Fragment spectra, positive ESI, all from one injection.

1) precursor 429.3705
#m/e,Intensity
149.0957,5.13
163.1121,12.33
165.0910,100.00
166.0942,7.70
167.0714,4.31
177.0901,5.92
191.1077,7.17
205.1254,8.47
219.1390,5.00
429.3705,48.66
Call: Fragment formulas: 165.0910 C10H13O2+, 163.1121 C11H15O+. Ion formula C29H49O2+; adduct and structure open. Class: Prenol lipids. Elutes at 408 s.
Candidates for C29H48O2 [M+H]+, with the chance of each: Cc1c(C)c2c(c(C)c1O)CCC(C)(C=CCC(C)CCCC(C)CCCC(C)C)O2: 26%; other: 74%

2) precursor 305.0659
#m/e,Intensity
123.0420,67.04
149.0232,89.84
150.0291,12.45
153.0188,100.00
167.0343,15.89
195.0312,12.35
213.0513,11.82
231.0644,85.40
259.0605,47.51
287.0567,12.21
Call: Fragments: 153.0188 C7H5O4+, 149.0232 C8H5O3+. C15H12O7, seen as [M+H]+. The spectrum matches Taxifolin, c1(O)cc(O)cc2c1C(=O)C(O)C(c1ccc(O)c(O)c1)O2 (MSI level 2). Could also be 2-(3,4-dihydroxyphenyl)-3,5,7-trihydroxy-2,3-dihydrochromen-4-one (O=C1C(O)c2c(O)cc(O)cc2OC1c1ccc(O)c(O)c1). Class: Phenylpropanoids and polyketides / Flavonoids. Elutes at 184 s.

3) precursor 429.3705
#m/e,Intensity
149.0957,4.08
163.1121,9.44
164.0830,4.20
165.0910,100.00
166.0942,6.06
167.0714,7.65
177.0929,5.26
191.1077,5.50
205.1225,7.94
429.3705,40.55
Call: Main product ions: 205.1225 C13H17O2+, 165.0910 C10H13O2+, 163.1121 C11H15O+. Ion formula C29H49O2+; adduct and structure open. Elutes at 405 s.
Candidates for C29H48O2 [M+H]+, with the chance of each: Cc1c(C)c2c(c(C)c1O)CCC(C)(C=CCC(C)CCCC(C)CCCC(C)C)O2: 26%; other: 74%

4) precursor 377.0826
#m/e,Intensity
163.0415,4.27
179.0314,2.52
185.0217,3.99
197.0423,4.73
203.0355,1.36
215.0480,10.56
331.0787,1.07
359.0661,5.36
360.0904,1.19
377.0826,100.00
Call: Main product ions: 197.0423 C7H10NaO5+, 179.0314 C7H8NaO4+. Ion C16H18NaO9+, likely [M+Na]+ of C16H18O9; structure open. Class: Organooxygen compounds. Elutes at 195 s.
Candidates for C16H18O9 [M+Na]+, with the chance of each: 1-Caffeoylquinic acid, O=C(C=Cc1ccc(O)c(O)c1)OC1(C(=O)O)CC(O)C(O)C(O)C1: 12%; Cryptochlorogenic acid, O=C(C=Cc1ccc(O)c(O)c1)OC1C(O)CC(O)(C(=O)O)CC1O: 12%; other: 76%

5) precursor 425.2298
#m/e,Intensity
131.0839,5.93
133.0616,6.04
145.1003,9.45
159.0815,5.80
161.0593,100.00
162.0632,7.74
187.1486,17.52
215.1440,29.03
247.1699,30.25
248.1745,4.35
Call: Fragments: 247.1699 C16H23O2+, 161.0593 C10H9O2+. Ion formula C26H33O5+; adduct and structure open. Elutes at 337 s.
Candidates for C26H34O6 [M+H-H2O]+, with the chance of each: COc1ccc(C=CC(=O)OC2CCC3(CO3)C(C3(C)OC3CC=C(C)C)C2OC)cc1: 19%; other: 81%

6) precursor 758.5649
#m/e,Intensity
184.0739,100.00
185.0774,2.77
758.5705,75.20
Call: Ion C42H81NO8P+, likely [M+H]+ of C42H80NO8P; structure open. Class: Glycerophospholipids. Elutes at 425 s.

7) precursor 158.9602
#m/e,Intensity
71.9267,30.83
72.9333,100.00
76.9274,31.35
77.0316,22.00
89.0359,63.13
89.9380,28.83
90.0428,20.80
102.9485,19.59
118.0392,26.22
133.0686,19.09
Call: No annotation. Elutes at 318 s.

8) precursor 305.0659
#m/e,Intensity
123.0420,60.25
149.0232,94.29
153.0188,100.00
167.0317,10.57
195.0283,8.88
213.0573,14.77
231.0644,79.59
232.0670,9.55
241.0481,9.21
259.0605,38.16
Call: Main product ions: 153.0188 C7H5O4+, 149.0232 C8H5O3+. Neutral formula C15H12O7 ([M+H]+); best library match Taxifolin, SMILES O=C1c2c(O)cc(O)cc2OC(c2ccc(O)c(O)c2)C1O. The isomer 2-(3,4-dihydroxyphenyl)-3,5,7-trihydroxy-2,3-dihydrochromen-4-one (O=C1C(O)c2c(O)cc(O)cc2OC1c1ccc(O)c(O)c1) fits about as well. Elutes at 188 s.

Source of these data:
Species: Tasmannia piperita
Acquired on: Xevo G2 XS Tof
Preparation in this study: Plant extract analysed by UPLC-QTOF (Xevo G2 XS) in data-dependent acquisition mode.
Sample metadata: material: plant extract; method: collision energy ramp 15-30 V
Dataset: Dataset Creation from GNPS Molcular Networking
